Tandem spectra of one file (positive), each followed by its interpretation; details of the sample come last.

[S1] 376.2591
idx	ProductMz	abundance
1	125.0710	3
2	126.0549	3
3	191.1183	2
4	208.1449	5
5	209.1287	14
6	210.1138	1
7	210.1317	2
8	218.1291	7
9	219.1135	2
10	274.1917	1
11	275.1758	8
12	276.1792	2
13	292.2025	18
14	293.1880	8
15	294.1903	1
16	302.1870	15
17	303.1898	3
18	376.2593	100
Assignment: Composition C21H34N3O3+; not identified further. Class: Benzene and substituted derivatives. (p = 0.94). Eluted at 570 s.
Peaks:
  376.2593 C21H34N3O3+ (precursor)
  302.1870 C17H24N3O2+ (C4H10O lost)
  293.1880 C19H23N3+•
  292.2025 C16H26N3O2+ (C5H8O lost)
  275.1758 C16H23N2O2+
  274.1917 C16H24N3O+
  219.1135 C12H15N2O2+
  218.1291 C12H16N3O+
  209.1287 C11H17N2O2+
  208.1449 C11H18N3O+
  191.1183 C11H15N2O+
  126.0549 C6H8NO2+
  125.0710 C6H9N2O+

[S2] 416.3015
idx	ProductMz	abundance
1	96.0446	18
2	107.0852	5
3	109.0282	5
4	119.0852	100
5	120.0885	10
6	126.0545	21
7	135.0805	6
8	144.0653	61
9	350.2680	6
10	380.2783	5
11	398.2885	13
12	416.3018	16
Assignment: Ion formula probably C22H42NO6+. (p = 0.70). Eluted at 580 s.
Peaks:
  416.3018 C22H42NO6+ (precursor)
  380.2783 C22H38NO4+ (2 H2O lost)
  350.2680 C21H36NO3+ (CH6O3 lost)
  144.0653 C6H10NO3+
  135.0805 C9H11O+
  126.0545 C6H8NO2+
  119.0852 C9H11+
  109.0282 C6H5O2+
  107.0852 C8H11+
  96.0446 C5H6NO+

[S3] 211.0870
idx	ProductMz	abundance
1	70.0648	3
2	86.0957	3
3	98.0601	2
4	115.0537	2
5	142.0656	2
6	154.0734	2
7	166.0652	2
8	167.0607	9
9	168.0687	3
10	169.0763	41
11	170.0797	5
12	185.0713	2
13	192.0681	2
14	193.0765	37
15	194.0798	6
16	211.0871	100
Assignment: 1-acetyl beta carboline, C13H10N2O, [M+H]+, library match (level 2). SMILES CC(=O)c1nccc2c1[nH]c1ccccc12. Compound class: Harmala alkaloids. Eluted at 454 s.
Peaks:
  211.0871 C13H11N2O+ (precursor)
  193.0765 C13H9N2+ (H2O lost)
  185.0713 C11H9N2O+ (C2H2 lost)
  169.0763 C11H9N2+ (C2H2O lost)
  167.0607 C11H7N2+ (C2H4O lost)
  166.0652 C12H8N+ (CH3NO lost)

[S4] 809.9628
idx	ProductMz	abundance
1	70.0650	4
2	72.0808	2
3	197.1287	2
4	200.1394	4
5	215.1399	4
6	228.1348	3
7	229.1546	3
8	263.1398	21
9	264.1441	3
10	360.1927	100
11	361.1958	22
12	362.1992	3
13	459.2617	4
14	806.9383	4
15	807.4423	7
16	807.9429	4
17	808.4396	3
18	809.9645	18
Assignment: Unknown. Eluted at 443 s.

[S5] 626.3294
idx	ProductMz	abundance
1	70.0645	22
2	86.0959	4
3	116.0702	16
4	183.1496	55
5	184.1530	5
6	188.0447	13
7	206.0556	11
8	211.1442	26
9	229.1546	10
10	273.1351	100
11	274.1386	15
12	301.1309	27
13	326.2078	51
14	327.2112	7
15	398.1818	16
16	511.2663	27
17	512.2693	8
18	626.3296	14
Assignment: C31H44N7O7+; most likely C31H43N7O7 as [M+H]+. No structure assigned. Class: Carboxylic acids and derivatives. (p = 0.94). Eluted at 473 s.
Peaks:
  626.3296 C31H44N7O7+ (precursor)
  511.2663 C26H35N6O5+
  398.1818 C20H24N5O4+
  301.1309 C17H19NO4+•
  273.1351 C14H17N4O2+
  229.1546 C11H21N2O3+
  211.1442 C11H19N2O2+
  206.0556 C9H8N3O3+
  188.0447 C9H6N3O2+
  116.0702 C5H10NO2+
  86.0959 C5H12N+
  70.0645 C4H8N+

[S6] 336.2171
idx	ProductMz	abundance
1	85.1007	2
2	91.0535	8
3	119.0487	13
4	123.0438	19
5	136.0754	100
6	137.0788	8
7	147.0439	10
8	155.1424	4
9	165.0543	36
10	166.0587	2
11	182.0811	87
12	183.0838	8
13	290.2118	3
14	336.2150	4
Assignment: [M+H]+ of C10:0 N-Acyl Tyrosine (C19H29NO4); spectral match. c1(CC(NC(=O)CCCCCCCCC)C(=O)O)ccc(O)cc1. Belongs to Organic acids and derivatives / Carboxylic acids and derivatives. Eluted at 581 s.
Peaks:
  336.2150 C19H30NO4+ (precursor)
  290.2118 C18H28NO2+ (CH2O2 lost)
  182.0811 C9H12NO3+
  165.0543 C9H9O3+
  155.1424 C10H19O+
  147.0439 C9H7O2+
  136.0754 C8H10NO+ tyrosine immonium
  123.0438 C7H7O2+
  119.0487 C8H7O+
  91.0535 C7H7+ benzyl/tropylium
  85.1007 C6H13+

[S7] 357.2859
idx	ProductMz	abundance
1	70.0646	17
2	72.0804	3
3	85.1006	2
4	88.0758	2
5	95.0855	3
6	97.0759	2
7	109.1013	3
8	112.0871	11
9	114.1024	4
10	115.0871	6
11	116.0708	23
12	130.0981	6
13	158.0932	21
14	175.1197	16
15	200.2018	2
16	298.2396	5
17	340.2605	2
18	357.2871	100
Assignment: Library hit: Arg-C12:0; C18H36N4O3; [M+H]+; CCCCCCCCCCCC(=O)NC(CCCN=C(N)N)C(=O)O. Chain isomers are possible. Compound class: Organic acids and derivatives / Carboxylic acids and derivatives. Eluted at 537 s.
Peaks:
  357.2871 C18H37N4O3+ (precursor)
  340.2605 C18H34N3O3+ (NH3 lost)
  200.2018 C12H26NO+
  175.1197 C6H15N4O2+
  158.0932 C6H12N3O2+
  130.0981 C5H12N3O+
  116.0708 C5H10NO2+
  115.0871 C5H11N2O+
  114.1024 C5H12N3+
  112.0871 C5H10N3+
  109.1013 C8H13+
  97.0759 C5H9N2+
  95.0855 C7H11+
  88.0758 C4H10NO+
  85.1006 C6H13+
  72.0804 C4H10N+
  70.0646 C4H8N+

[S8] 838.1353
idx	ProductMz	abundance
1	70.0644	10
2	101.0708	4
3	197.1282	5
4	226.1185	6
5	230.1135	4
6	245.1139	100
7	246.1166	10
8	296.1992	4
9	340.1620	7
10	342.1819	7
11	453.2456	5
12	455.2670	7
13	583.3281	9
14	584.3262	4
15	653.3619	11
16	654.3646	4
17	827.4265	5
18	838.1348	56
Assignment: Unknown. Eluted at 455 s.

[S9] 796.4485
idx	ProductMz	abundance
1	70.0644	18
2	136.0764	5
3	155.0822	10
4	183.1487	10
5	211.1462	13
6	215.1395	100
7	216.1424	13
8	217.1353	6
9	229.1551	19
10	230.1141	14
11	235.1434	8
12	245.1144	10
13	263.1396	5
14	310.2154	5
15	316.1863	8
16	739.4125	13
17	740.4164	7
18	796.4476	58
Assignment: Unassigned. Eluted at 442 s.

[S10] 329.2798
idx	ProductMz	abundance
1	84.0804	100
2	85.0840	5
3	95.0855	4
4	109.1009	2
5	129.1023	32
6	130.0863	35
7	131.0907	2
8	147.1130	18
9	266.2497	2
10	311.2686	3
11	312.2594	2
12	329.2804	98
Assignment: C18H37N2O3+; most likely C18H36N2O3 as [M+H]+. No structure assigned. Class: Carboxylic acids and derivatives. (p = 0.80). Eluted at 526 s.
Possible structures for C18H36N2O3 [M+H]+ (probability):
  Lys-C12:0, CCCCCCCCCCCC(=O)NC(CCCCN)C(=O)O 28%
  Lauroyl Lysine, CCCCCCCCCCCC(=O)NCCCCC(N)C(=O)O 5%
  something else 67%
Peaks:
  329.2804 C18H37N2O3+ (precursor)
  147.1130 C6H15N2O2+
  130.0863 C6H12NO2+
  129.1023 C6H13N2O+
  95.0855 C7H11+
  84.0804 C5H10N+

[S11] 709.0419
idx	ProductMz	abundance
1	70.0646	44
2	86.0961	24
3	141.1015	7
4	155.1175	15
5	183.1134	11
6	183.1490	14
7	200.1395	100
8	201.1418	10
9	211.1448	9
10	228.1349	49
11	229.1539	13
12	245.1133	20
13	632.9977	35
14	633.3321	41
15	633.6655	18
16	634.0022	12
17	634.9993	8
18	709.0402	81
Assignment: C28H19BrFN8O9+ fits the precursor and fragments; [M+H]+ of C28H18BrFN8O9. Structure not assigned. Eluted at 452 s.
Peaks:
  709.0402 C28H19BrFN8O9+ (precursor)
  632.9977 C26H14BrN6O9+ (C2H5FN2 lost)
  70.0646 C4H8N+

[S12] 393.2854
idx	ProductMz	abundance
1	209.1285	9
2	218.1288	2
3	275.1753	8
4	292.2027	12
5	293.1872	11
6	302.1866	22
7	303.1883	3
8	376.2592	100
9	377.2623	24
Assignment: Composition C21H37N4O3+; not identified further. Class: Benzene and substituted derivatives. (p = 0.97). Eluted at 570 s.
Peaks:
  376.2592 C21H34N3O3+ (NH3 lost)
  302.1866 C19H26O3+•
  292.2027 C16H26N3O2+
  275.1753 C16H23N2O2+
  209.1285 C11H17N2O2+

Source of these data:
Organism or sample type: Burkholderia
MS platform: impact
This injection: medium: LB; strain: Burkholderia dolosa AU1058; extract: solid-phase extraction; time: 24 h
Project: Burkholderia trimethoprim LB
Tags: Burkholderia, Trimethoprim
Repository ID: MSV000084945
